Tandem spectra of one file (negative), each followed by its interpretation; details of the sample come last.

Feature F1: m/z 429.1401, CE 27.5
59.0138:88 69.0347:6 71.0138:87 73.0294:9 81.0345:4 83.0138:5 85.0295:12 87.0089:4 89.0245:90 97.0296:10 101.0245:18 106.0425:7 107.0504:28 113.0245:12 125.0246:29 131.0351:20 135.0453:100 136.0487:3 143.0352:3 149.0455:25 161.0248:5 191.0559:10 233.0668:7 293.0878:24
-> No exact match. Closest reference: Phenyl 6-O-[(2R,3R,4R)-3,4-dihydroxy-4-(hydroxymethyl)tetrahydro-2-furanyl]-beta-D-glucopyranoside, OCC1(O)COC(OCC2OC(Oc3ccccc3)C(O)C(O)C2O)C1O ([M-H]- 387.1297), shifted by +42.0106 (+C2H2O). Formula C19H26O11, [M-H]-. Probably an acetyl group added; the site is not known. The formula is firmer than the structure.
Assigned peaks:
  59.0138 = C2H3O2-
  69.0347 = C4H5O-
  71.0138 = C3H3O2-
  73.0294 = C3H5O2-
  81.0345 = C5H5O-
  83.0138 = C4H3O2-
  85.0295 = C4H5O2-
  87.0089 = C3H3O3-
  89.0245 = C3H5O3-
  97.0296 = C5H5O2-
  101.0245 = C4H5O3-
  113.0245 = C5H5O3-
  125.0246 = C6H5O3-
  131.0351 = C5H7O4-
  135.0453 = C8H7O2-
  143.0352 = C6H7O4-
  149.0455 = C5H9O5-
  191.0559 = C7H11O6-
  233.0668 = C9H13O7-
  293.0878 = C11H17O9-

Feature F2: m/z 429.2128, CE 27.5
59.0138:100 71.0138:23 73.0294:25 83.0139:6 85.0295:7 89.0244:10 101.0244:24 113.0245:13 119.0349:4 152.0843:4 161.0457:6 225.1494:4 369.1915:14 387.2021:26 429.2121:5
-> The ion is C21H33O9-.
Assigned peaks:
  59.0138 = C2H3O2-
  71.0138 = C3H3O2-
  73.0294 = C3H5O2-
  83.0139 = C4H3O2-
  85.0295 = C4H5O2-
  89.0244 = C3H5O3-
  101.0244 = C4H5O3-
  113.0245 = C5H5O3-
  161.0457 = C6H9O5-
  369.1915 = C19H29O7- loss of C2H4O2
  387.2021 = C19H31O8- loss of C2H2O
  429.2121 = precursor

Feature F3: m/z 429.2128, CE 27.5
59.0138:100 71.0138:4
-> The ion is C21H33O9-.
Assigned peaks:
  59.0138 = C2H3O2-

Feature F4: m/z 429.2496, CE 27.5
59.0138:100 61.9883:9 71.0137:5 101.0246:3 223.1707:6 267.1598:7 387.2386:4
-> The ion is C22H37O8-.
Assigned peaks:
  59.0138 = C2H3O2-
  71.0137 = C3H3O2-
  223.1707 = C14H23O2-
  267.1598 = C15H23O4-

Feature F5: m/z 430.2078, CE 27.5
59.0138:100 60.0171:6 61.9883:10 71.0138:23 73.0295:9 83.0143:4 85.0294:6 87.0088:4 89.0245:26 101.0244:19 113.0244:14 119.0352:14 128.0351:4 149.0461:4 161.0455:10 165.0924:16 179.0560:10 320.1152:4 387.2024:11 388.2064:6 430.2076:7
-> The ion is C20H32NO9-.
Assigned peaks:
  59.0138 = C2H3O2-
  71.0138 = C3H3O2-
  73.0295 = C3H5O2-
  83.0143 = C4H3O2-
  85.0294 = C4H5O2-
  89.0245 = C3H5O3-
  101.0244 = C4H5O3-
  113.0244 = C5H5O3-
  119.0352 = C4H7O4-
  161.0455 = C6H9O5-
  165.0924 = C10H13O2-
  179.0560 = C6H11O6-
  387.2024 = C19H31O8- loss of HNCO
  430.2076 = precursor

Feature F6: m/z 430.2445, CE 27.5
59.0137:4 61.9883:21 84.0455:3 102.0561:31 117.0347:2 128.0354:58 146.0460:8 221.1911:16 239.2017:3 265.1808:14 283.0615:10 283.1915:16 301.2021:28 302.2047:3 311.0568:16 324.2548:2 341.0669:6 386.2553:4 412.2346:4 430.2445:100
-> The ion is C21H36NO8-. Class: Carboxylic acids and derivatives.
Assigned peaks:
  59.0137 = C2H3O2-
  84.0455 = C4H6NO-
  102.0561 = C4H8NO2-
  128.0354 = C5H6NO3-
  146.0460 = C5H8NO4-
  221.1911 = C15H25O-
  239.2017 = C15H27O2-
  265.1808 = C16H25O3-
  283.1915 = C16H27O4-
  301.2021 = C16H29O5-
  386.2553 = C20H36NO6- loss of CO2
  412.2346 = C21H34NO7- loss of H2O
  430.2445 = precursor

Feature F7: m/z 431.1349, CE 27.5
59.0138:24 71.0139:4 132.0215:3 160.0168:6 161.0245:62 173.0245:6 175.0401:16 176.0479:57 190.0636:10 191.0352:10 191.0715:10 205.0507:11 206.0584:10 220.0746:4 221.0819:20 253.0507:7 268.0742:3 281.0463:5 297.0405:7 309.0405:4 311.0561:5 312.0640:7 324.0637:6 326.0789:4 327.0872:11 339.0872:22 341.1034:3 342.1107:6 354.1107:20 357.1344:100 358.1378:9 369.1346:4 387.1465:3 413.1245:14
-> C22H23O9-; most likely C22H24O9 as [M-H]-. No structure assigned.
Assigned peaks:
  59.0138 = C2H3O2-
  161.0245 = C9H5O3-
  175.0401 = C10H7O3-
  176.0479 = C10H8O3-•
  190.0636 = C11H10O3-•
  191.0352 = C10H7O4-
  191.0715 = C11H11O3-
  205.0507 = C11H9O4-
  206.0584 = C11H10O4-•
  221.0819 = C12H13O4-
  253.0507 = C15H9O4-
  281.0463 = C16H9O5-
  297.0405 = C16H9O6-
  311.0561 = C17H11O6-
  327.0872 = C18H15O6-
  339.0872 = C19H15O6- loss of C3H8O3
  354.1107 = C20H18O6-•
  357.1344 = C20H21O6- loss of C2H2O3
  413.1245 = C22H21O8- loss of H2O

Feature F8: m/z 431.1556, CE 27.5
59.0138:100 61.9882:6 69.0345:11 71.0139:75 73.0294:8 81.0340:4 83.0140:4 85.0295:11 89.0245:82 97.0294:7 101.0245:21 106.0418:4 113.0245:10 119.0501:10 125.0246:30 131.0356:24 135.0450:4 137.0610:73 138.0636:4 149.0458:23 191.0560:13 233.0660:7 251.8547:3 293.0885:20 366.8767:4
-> Level 3: C19H28O11 | [M-H]- | osmanthuside H or isomer | C1(OCC2OC(OCCc3ccc(O)cc3)C(O)C(O)C2O)OCC(O)(CO)C1O. Belongs to Organic oxygen compounds / Organooxygen compounds.
Assigned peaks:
  59.0138 = C2H3O2-
  69.0345 = C4H5O-
  71.0139 = C3H3O2-
  73.0294 = C3H5O2-
  83.0140 = C4H3O2-
  85.0295 = C4H5O2-
  89.0245 = C3H5O3-
  97.0294 = C5H5O2-
  101.0245 = C4H5O3-
  113.0245 = C5H5O3-
  119.0501 = C8H7O-
  125.0246 = C6H5O3-
  131.0356 = C5H7O4-
  137.0610 = C8H9O2-
  149.0458 = C5H9O5-
  191.0560 = C7H11O6-

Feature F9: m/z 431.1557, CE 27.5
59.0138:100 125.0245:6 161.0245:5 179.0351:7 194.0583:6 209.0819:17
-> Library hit: Syringin; C17H24O9; [M+CH3COO]-; OC1C(O)C(CO)OC(Oc2c(OC)cc(C=CCO)cc2OC)C1O. A positional isomer or stereoisomer could give the same spectrum.
Assigned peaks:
  59.0138 = C2H3O2-
  209.0819 = C11H13O4-

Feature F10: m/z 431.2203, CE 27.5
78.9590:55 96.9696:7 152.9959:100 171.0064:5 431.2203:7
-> [M-H]- of LPA 18:3, C21H37O7P.
Assigned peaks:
  78.9590 = O3P-
  96.9696 = H2O4P-
  152.9959 = C3H6O5P-
  171.0064 = C3H8O6P-
  431.2203 = precursor

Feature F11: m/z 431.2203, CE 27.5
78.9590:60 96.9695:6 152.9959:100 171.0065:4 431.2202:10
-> [M-H]- of LPA 18:3, C21H37O7P.
Assigned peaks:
  78.9590 = O3P-
  96.9695 = H2O4P-
  152.9959 = C3H6O5P-
  431.2202 = precursor

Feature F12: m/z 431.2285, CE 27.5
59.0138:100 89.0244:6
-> The ion is C21H35O9-.
Assigned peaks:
  59.0138 = C2H3O2-
  89.0244 = C3H5O3-

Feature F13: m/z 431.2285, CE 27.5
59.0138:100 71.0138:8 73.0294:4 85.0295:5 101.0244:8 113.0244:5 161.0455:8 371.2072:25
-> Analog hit: 3,5,5-Trimethyl-4-[3-(beta-D-glucopyranosyloxy)butyl]-2-cyclohexene-1-one | CC1=CC(=O)CC(C)(C)C1CCC(C)OC1OC(CO)C(O)C(O)C1O | [M+HCOO]- | delta +14.0157 | +CH2. That gives C20H34O7 ([M+HCOO]-). Probably one more CH2 (methylated form or homolog); the site is not known.
Assigned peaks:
  59.0138 = C2H3O2-
  71.0138 = C3H3O2-
  73.0294 = C3H5O2-
  85.0295 = C4H5O2-
  101.0244 = C4H5O3-
  113.0244 = C5H5O3-
  161.0455 = C6H9O5-
  371.2072 = C19H31O7- loss of C2H4O2

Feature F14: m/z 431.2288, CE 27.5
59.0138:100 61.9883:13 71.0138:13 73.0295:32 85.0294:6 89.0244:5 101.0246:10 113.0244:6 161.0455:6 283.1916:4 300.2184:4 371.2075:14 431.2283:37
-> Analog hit: 3,5,5-Trimethyl-4-[3-(beta-D-glucopyranosyloxy)butyl]-2-cyclohexene-1-one | CC1=CC(=O)CC(C)(C)C1CCC(C)OC1OC(CO)C(O)C(O)C1O | [M+HCOO]- | delta +14.0157 | +CH2. Ion C21H35O9-, neutral C20H34O7. Reads as one more CH2 (methylated form or homolog). The link is tentative.
Assigned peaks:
  59.0138 = C2H3O2-
  71.0138 = C3H3O2-
  73.0295 = C3H5O2-
  85.0294 = C4H5O2-
  89.0244 = C3H5O3-
  101.0246 = C4H5O3-
  113.0244 = C5H5O3-
  161.0455 = C6H9O5-
  371.2075 = C19H31O7- loss of C2H4O2
  431.2283 = precursor

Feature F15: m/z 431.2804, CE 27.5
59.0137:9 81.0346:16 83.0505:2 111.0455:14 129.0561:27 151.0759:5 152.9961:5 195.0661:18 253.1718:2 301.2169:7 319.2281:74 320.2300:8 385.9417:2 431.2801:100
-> C26H39O5-; most likely C26H40O5 as [M-H]-. No structure assigned.
Assigned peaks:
  59.0137 = C2H3O2-
  81.0346 = C5H5O-
  111.0455 = C6H7O2-
  129.0561 = C6H9O3-
  151.0759 = C9H11O2-
  195.0661 = C10H11O4-
  301.2169 = C20H29O2-
  319.2281 = C20H31O3-
  431.2801 = precursor

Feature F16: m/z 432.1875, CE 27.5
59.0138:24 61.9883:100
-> Best ion formula, uncertain: C19H30NO10-.
Assigned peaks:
  59.0138 = C2H3O2-

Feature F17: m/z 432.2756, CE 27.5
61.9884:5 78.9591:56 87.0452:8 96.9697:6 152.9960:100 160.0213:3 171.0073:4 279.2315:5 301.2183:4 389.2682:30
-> Not annotated.

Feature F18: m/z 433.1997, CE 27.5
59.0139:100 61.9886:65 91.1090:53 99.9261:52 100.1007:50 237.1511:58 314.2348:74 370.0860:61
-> No confident match or formula.

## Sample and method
Source given for the study: Sagittaria trifolia
MS platform: Q Exactive
Data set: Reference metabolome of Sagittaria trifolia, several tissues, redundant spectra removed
